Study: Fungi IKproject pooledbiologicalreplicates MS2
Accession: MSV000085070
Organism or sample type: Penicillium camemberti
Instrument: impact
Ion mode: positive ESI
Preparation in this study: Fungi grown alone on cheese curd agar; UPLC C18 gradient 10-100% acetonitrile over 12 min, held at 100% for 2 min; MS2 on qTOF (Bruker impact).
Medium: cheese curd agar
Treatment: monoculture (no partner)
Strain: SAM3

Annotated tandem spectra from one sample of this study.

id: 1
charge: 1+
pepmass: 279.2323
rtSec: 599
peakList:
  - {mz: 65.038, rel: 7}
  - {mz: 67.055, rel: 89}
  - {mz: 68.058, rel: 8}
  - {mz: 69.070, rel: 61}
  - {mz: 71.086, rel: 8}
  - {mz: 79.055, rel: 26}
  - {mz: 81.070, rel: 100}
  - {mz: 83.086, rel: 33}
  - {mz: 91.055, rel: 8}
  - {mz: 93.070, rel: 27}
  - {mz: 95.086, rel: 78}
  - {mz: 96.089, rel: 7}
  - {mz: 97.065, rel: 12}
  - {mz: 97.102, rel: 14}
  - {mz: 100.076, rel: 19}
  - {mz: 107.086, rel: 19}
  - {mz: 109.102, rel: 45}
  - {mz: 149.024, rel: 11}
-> Ion formula C18H31O2+; adduct and structure open. Confidence 1.00.
Annotated peaks: 109.102 C8H13+ | 107.086 C8H11+ | 97.102 C7H13+ | 97.065 C6H9O+ | 95.086 C7H11+ | 93.070 C7H9+ | 91.055 C7H7+ | 83.086 C6H11+ | 81.070 C6H9+ | 79.055 C6H7+ | 71.086 C5H11+ | 69.070 C5H9+ | 67.055 C5H7+ | 65.038 C5H5+

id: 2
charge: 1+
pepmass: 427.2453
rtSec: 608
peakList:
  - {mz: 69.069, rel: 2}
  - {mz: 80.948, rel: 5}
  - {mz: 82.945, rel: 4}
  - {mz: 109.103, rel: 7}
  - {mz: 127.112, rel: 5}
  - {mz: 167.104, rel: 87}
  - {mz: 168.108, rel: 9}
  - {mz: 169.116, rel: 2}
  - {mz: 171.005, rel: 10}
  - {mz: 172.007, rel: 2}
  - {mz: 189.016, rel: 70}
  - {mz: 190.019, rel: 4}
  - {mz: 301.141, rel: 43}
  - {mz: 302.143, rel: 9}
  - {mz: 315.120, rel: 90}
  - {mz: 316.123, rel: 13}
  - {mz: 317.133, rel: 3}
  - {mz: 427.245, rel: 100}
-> Ion C24H36NaO5+, likely [M+Na]+ of C24H36O5; structure open. Confidence 0.97.
Ranked candidates for C24H36O5 [M+Na]+: 8% CCCCC(CC)COC(=O)c1ccccc1C(=O)OCC(CC)CCC(C)=O (in silico) | 5% 2-O-octanoyl 1-O-octyl benzene-1,2-dicarboxylate, CCCCCCCCOC(=O)c1ccccc1C(=O)OC(=O)CCCCCCC | 87% none of these
Annotated peaks: 427.245 C24H36NaO5+ precursor | 315.120 C16H20NaO5+ | 301.141 C16H22NaO4+ | 189.016 C8H6NaO4+ | 167.104 C8H16NaO2+ | 127.112 C8H15O+ | 109.103 C8H13+

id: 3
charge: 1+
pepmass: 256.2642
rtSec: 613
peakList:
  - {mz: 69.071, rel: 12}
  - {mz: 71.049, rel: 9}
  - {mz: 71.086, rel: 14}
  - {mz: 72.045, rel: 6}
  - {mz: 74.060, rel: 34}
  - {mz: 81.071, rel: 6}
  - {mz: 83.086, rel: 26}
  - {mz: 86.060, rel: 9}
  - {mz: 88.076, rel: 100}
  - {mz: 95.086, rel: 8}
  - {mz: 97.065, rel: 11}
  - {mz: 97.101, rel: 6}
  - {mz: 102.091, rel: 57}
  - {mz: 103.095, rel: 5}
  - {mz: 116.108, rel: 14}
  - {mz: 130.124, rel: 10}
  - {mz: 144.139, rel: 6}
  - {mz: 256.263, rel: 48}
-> [M+H]+ of C16H33NO. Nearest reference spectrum Palmitamide, C(CCCCCCCCCCC)CCCC(N)=O; the fit is partial, so an isomer is as likely. Branching and double-bond position are not determined by this spectrum.
Annotated peaks: 256.263 C16H34NO+ precursor | 144.139 C8H18NO+ | 116.108 C6H14NO+ | 102.091 C5H12NO+ | 97.101 C7H13+ | 88.076 C4H10NO+ | 86.060 C4H8NO+ | 83.086 C6H11+ | 81.071 C6H9+ | 74.060 C3H8NO+ | 71.086 C5H11+ | 71.049 C4H7O+ | 69.071 C5H9+

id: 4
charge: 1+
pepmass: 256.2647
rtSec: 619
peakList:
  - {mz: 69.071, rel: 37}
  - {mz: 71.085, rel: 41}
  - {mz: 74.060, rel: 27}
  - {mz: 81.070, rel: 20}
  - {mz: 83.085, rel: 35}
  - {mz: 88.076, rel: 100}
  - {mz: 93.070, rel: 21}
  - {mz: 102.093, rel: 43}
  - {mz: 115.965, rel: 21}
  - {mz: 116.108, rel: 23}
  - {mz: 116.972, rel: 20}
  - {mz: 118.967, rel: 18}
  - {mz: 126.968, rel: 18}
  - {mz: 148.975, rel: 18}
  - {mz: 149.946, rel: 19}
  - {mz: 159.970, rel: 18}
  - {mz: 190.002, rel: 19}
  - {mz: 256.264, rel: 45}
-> Ion formula C16H34NO+; adduct and structure open. Confidence 0.97.
Annotated peaks: 256.264 C16H34NO+ precursor | 116.108 C6H14NO+ | 102.093 C5H12NO+ | 93.070 C7H9+ | 88.076 C4H10NO+ | 83.085 C6H11+ | 81.070 C6H9+ | 74.060 C3H8NO+ | 71.085 C5H11+ | 69.071 C5H9+

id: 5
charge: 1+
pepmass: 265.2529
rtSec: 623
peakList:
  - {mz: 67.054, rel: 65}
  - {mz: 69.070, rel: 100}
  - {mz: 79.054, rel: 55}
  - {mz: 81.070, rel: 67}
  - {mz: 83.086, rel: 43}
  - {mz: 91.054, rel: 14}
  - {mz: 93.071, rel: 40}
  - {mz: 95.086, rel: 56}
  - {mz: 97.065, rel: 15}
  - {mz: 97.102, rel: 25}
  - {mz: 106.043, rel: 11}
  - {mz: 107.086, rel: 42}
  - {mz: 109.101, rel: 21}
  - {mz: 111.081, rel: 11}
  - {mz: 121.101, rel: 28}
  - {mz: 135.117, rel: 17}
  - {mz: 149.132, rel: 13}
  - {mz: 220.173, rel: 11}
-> Ion formula C18H33O+; adduct and structure open. Likely class: Fatty Acyls. Confidence 1.00.
Annotated peaks: 135.117 C10H15+ | 121.101 C9H13+ | 111.081 C7H11O+ | 109.101 C8H13+ | 107.086 C8H11+ | 97.102 C7H13+ | 97.065 C6H9O+ | 95.086 C7H11+ | 93.071 C7H9+ | 91.054 C7H7+ | 83.086 C6H11+ | 81.070 C6H9+ | 79.054 C6H7+ | 69.070 C5H9+ | 67.054 C5H7+

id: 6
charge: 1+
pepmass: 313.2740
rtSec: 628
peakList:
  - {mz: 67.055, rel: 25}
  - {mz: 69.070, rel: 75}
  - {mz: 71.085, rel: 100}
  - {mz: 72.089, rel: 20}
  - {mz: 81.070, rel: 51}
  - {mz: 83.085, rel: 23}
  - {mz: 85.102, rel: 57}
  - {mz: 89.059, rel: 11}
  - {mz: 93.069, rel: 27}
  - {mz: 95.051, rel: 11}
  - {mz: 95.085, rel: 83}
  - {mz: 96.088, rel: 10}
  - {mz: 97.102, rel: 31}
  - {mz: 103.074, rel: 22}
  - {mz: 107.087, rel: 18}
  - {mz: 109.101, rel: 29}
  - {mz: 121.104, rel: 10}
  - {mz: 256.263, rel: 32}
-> Ion formula C19H37O3+; adduct and structure open. Confidence 1.00.
Annotated peaks: 109.101 C8H13+ | 97.102 C7H13+ | 95.085 C7H11+ | 93.069 C7H9+ | 85.102 C6H13+ | 83.085 C6H11+ | 81.070 C6H9+ | 71.085 C5H11+ | 69.070 C5H9+ | 67.055 C5H7+

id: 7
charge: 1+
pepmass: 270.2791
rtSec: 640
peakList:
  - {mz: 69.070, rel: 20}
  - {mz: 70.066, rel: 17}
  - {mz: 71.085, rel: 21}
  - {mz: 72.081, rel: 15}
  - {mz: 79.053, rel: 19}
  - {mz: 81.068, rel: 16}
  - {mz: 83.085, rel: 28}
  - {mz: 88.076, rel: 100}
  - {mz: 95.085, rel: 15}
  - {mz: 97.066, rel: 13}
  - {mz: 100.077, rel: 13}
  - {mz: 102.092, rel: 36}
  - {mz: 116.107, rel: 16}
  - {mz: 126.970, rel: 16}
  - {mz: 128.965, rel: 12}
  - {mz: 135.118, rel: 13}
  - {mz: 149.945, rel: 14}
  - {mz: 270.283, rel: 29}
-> Ion C17H36NO+, likely [M+H]+ of C17H35NO; structure open. Confidence 0.96.
Ranked candidates for C17H35NO [M+H]+: 28% Heptadecanamide, CCCCCCCCCCCCCCCCC(N)=O | 72% none of these
Annotated peaks: 270.283 C17H36NO+ precursor | 135.118 C10H15+ | 116.107 C6H14NO+ | 102.092 C5H12NO+ | 100.077 C5H10NO+ | 95.085 C7H11+ | 88.076 C4H10NO+ | 83.085 C6H11+ | 72.081 C4H10N+ | 71.085 C5H11+ | 70.066 C4H8N+ | 69.070 C5H9+

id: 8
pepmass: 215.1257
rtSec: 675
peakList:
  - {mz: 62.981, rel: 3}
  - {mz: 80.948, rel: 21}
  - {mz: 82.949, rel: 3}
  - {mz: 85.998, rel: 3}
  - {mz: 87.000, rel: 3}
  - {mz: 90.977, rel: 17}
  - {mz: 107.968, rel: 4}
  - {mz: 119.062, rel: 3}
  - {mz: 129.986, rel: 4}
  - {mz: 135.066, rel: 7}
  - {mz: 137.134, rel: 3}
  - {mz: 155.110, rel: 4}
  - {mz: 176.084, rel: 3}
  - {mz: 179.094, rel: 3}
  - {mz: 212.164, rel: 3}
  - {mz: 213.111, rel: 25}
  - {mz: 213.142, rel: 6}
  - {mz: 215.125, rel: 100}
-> No annotation.

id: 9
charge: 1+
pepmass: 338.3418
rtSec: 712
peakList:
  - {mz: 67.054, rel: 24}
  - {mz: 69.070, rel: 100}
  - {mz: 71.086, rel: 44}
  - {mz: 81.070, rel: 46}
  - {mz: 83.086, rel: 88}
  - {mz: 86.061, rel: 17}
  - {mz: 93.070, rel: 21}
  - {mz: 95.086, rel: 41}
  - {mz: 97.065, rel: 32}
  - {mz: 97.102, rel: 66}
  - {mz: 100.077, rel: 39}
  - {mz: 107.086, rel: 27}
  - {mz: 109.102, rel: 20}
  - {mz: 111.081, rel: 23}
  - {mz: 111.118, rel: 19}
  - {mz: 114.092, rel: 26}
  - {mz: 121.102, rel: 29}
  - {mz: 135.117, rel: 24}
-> FA 22:1 amide, C22H43NO, [M+H]+ (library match).
Annotated peaks: 135.117 C10H15+ | 121.102 C9H13+ | 114.092 C6H12NO+ | 111.118 C8H15+ | 111.081 C7H11O+ | 109.102 C8H13+ | 107.086 C8H11+ | 100.077 C5H10NO+ | 97.102 C7H13+ | 97.065 C6H9O+ | 95.086 C7H11+ | 93.070 C7H9+ | 86.061 C4H8NO+ | 83.086 C6H11+ | 81.070 C6H9+ | 71.086 C5H11+ | 69.070 C5H9+ | 67.054 C5H7+
